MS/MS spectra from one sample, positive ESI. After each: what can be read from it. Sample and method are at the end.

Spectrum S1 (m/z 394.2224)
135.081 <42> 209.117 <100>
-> Best structure, with high confidence: Bisphenol A bis(2,3-dihydroxypropyl) ether, CC(C)(c1ccc(OCC(O)CO)cc1)c1ccc(OCC(O)CO)cc1 (C21H28O6, [M+NH4]+). Class: Benzene and substituted derivatives. Retention 4.2 min.
Peaks: m/z 135.081 C9H11O+; m/z 209.117 C12H17O3+ from *C(C)(C)c1ccc(OCC(O)CO)cc1
Candidates for C21H28O6 [M+NH4]+, with the chance of each: Bisphenol A bis(2,3-dihydroxypropyl) ether, CC(C)(c1ccc(OCC(O)CO)cc1)c1ccc(OCC(O)CO)cc1, p=90%; something else, p=10%

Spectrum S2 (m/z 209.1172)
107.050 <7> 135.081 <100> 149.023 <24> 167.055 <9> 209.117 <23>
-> The ion is C12H17O3+. Possibly formed in the source. Retention 4.2 min.
Peaks: m/z 107.050 C7H7O+; m/z 135.081 C9H11O+; m/z 209.117 C12H17O3+ (precursor)

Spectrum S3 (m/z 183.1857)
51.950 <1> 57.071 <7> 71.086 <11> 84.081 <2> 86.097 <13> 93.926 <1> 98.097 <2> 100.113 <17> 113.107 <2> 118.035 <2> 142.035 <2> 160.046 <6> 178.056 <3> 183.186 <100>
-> The ion is C11H23N2+. Retention 4.2 min.
Peaks: m/z 57.071 C4H9+; m/z 71.086 C5H11+; m/z 84.081 C5H10N+; m/z 86.097 C5H12N+; m/z 98.097 C6H12N+; m/z 100.113 C6H14N+; m/z 113.107 C6H13N2+; m/z 183.186 C11H23N2+ (precursor)

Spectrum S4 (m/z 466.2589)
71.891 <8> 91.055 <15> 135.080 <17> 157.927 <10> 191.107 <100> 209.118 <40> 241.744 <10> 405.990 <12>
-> C28H36NO5+; most likely C28H32O5 as [M+NH4]+. No structure assigned. Class: Benzene and substituted derivatives. Retention 4.2 min.
Peaks: m/z 91.055 C7H7+; m/z 135.080 C9H11O+; m/z 191.107 C12H15O2+; m/z 209.118 C12H17O3+
Candidates for C28H32O5 [M+NH4]+, with the chance of each: CC(C)(c1ccc(OCC(O)COCc2ccccc2)cc1)c1ccc(OCC2CO2)cc1 (in silico), p=19%; something else, p=81%

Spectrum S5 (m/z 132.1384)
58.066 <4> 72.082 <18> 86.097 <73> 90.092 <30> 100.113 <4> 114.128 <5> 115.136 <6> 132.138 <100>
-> The ion is C7H18NO+. Class: Organonitrogen compounds. Retention 4.2 min.
Peaks: m/z 58.066 C3H8N+; m/z 72.082 C4H10N+; m/z 86.097 C5H12N+; m/z 90.092 C4H12NO+; m/z 100.113 C6H14N+; m/z 114.128 C7H16N+; m/z 132.138 C7H18NO+ (precursor)

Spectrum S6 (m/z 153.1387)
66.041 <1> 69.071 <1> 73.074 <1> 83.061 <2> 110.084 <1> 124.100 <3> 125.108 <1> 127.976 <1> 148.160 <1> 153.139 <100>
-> The ion is C9H17N2+. Retention 4.3 min.
Peaks: m/z 69.071 C5H9+; m/z 83.061 C4H7N2+; m/z 125.108 C7H13N2+; m/z 153.139 C9H17N2+ (precursor)

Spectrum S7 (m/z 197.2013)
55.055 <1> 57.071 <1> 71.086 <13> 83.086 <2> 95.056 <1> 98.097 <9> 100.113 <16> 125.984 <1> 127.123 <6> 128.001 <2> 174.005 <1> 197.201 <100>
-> The ion is C12H25N2+. Retention 4.3 min.
Peaks: m/z 55.055 C4H7+; m/z 57.071 C4H9+; m/z 71.086 C5H11+; m/z 83.086 C6H11+; m/z 98.097 C6H12N+; m/z 100.113 C6H14N+; m/z 127.123 C7H15N2+; m/z 197.201 C12H25N2+ (precursor)

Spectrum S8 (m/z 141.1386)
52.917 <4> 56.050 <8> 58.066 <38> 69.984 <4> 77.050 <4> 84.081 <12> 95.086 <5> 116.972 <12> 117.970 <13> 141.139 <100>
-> The ion is C8H17N2+. Retention 4.3 min.
Peaks: m/z 56.050 C3H6N+; m/z 58.066 C3H8N+; m/z 84.081 C5H10N+; m/z 95.086 C7H11+; m/z 141.139 C8H17N2+ (precursor)

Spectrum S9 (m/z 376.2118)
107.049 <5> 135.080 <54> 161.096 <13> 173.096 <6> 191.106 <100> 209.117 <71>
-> Level 2: Bisphenol A (2,3-dihydroxypropyl) glycidyl ether | C21H26O5 | [M+NH4]+ | CC(C)(c1ccc(OCC(O)CO)cc1)c1ccc(OCC2CO2)cc1. Retention 4.3 min.
Peaks: m/z 135.080 C9H11O+; m/z 161.096 C11H13O+; m/z 173.096 C12H13O+; m/z 191.106 C12H15O2+ from *C(C)(C)c1ccc(OCC2CO2)cc1; m/z 209.117 C12H17O3+ from *C(C)(C)c1ccc(OCC(O)CO)cc1

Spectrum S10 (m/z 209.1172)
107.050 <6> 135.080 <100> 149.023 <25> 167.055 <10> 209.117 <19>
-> The ion is C12H17O3+. Possibly formed in the source. Retention 4.3 min.
Peaks: m/z 107.050 C7H7O+; m/z 135.080 C9H11O+; m/z 209.117 C12H17O3+ (precursor)

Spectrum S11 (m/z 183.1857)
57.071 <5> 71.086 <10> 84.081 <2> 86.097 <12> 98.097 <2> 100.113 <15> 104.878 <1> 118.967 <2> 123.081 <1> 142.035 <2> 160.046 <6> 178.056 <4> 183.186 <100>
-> The ion is C11H23N2+. Retention 4.3 min.
Peaks: m/z 57.071 C4H9+; m/z 71.086 C5H11+; m/z 84.081 C5H10N+; m/z 86.097 C5H12N+; m/z 98.097 C6H12N+; m/z 100.113 C6H14N+; m/z 183.186 C11H23N2+ (precursor)

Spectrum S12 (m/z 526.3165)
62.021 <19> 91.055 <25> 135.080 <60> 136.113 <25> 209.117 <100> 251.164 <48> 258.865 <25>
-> The ion is C31H44NO6+. Class: Benzene and substituted derivatives. Retention 4.3 min.
Peaks: m/z 91.055 C7H7+; m/z 135.080 C9H11O+; m/z 209.117 C12H17O3+; m/z 251.164 C15H23O3+

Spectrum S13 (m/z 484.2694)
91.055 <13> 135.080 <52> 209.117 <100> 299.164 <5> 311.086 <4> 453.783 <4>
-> C28H38NO6+; most likely C28H34O6 as [M+NH4]+. No structure assigned. Class: Benzene and substituted derivatives. Retention 4.4 min.
Peaks: m/z 91.055 C7H7+; m/z 135.080 C9H11O+; m/z 209.117 C12H17O3+; m/z 299.164 C19H23O3+
Candidates for C28H34O6 [M+NH4]+, with the chance of each: CC(C)(c1ccc(OCC(O)CO)cc1)c1ccc(OCC(O)COCc2ccccc2)cc1 (in silico), p=22%; something else, p=78%

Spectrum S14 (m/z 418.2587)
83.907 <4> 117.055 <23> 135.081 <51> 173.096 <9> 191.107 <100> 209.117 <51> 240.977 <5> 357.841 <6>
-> C24H36NO5+; most likely C24H32O5 as [M+NH4]+. No structure assigned. Class: Benzene and substituted derivatives. Retention 4.4 min.
Peaks: m/z 117.055 C5H9O3+; m/z 135.081 C9H11O+; m/z 173.096 C12H13O+; m/z 191.107 C12H15O2+; m/z 209.117 C12H17O3+
Candidates for C24H32O5 [M+NH4]+, with the chance of each: CCCOCC(O)COc1ccc(C(C)(C)c2ccc(OCC3CO3)cc2)cc1, p=27%; CC(C)OCC(O)COc1ccc(C(C)(C)c2ccc(OCC3CO3)cc2)cc1 (in silico), p=16%; something else, p=57%

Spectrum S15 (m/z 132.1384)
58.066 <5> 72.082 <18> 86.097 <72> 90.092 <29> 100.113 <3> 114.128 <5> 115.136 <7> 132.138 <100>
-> The ion is C7H18NO+. Class: Organonitrogen compounds. Retention 4.4 min.
Peaks: m/z 58.066 C3H8N+; m/z 72.082 C4H10N+; m/z 86.097 C5H12N+; m/z 90.092 C4H12NO+; m/z 100.113 C6H14N+; m/z 114.128 C7H16N+; m/z 132.138 C7H18NO+ (precursor)

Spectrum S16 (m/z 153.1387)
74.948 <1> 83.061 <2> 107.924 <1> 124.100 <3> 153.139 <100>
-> The ion is C9H17N2+. Retention 4.4 min.
Peaks: m/z 83.061 C4H7N2+; m/z 153.139 C9H17N2+ (precursor)

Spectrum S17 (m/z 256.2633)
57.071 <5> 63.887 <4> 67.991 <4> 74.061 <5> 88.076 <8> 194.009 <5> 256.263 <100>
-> The ion is C16H34NO+. Retention 4.4 min.
Peaks: m/z 57.071 C4H9+; m/z 74.061 C3H8NO+; m/z 88.076 C4H10NO+; m/z 256.263 C16H34NO+ (precursor)
Candidates for C16H33NO [M+H]+, with the chance of each: Palmitamide, CCCCCCCCCCCCCCCC(N)=O, p=35%; something else, p=65%

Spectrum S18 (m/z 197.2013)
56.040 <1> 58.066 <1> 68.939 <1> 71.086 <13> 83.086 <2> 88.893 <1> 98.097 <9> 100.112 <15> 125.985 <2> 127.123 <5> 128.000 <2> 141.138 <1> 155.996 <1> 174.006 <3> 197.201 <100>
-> The ion is C12H25N2+. Retention 4.4 min.
Peaks: m/z 58.066 C3H8N+; m/z 71.086 C5H11+; m/z 83.086 C6H11+; m/z 98.097 C6H12N+; m/z 100.112 C6H14N+; m/z 127.123 C7H15N2+; m/z 141.138 C8H17N2+; m/z 197.201 C12H25N2+ (precursor)

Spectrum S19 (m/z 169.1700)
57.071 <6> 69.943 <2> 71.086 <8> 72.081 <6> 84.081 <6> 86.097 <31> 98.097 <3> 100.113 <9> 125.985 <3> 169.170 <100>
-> The ion is C10H21N2+. Retention 4.5 min.
Peaks: m/z 57.071 C4H9+; m/z 71.086 C5H11+; m/z 72.081 C4H10N+; m/z 84.081 C5H10N+; m/z 86.097 C5H12N+; m/z 98.097 C6H12N+; m/z 100.113 C6H14N+; m/z 169.170 C10H21N2+ (precursor)

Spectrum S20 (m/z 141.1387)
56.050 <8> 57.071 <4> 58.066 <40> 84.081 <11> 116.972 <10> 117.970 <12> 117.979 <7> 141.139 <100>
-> The ion is C8H17N2+. Retention 4.5 min.
Peaks: m/z 56.050 C3H6N+; m/z 57.071 C4H9+; m/z 58.066 C3H8N+; m/z 84.081 C5H10N+; m/z 141.139 C8H17N2+ (precursor)

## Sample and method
Organism: Homo sapiens
MS platform: Thermo Scientific Q Exactive Orbitrap
Study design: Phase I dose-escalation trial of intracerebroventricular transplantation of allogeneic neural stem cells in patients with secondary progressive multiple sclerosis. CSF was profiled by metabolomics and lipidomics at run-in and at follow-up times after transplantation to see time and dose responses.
Material: cerebrospinal fluid
Method: lipidomics positive mode
Treatment: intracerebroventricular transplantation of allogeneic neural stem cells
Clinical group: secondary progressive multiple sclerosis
Time: run-in end (before transplantation)
Data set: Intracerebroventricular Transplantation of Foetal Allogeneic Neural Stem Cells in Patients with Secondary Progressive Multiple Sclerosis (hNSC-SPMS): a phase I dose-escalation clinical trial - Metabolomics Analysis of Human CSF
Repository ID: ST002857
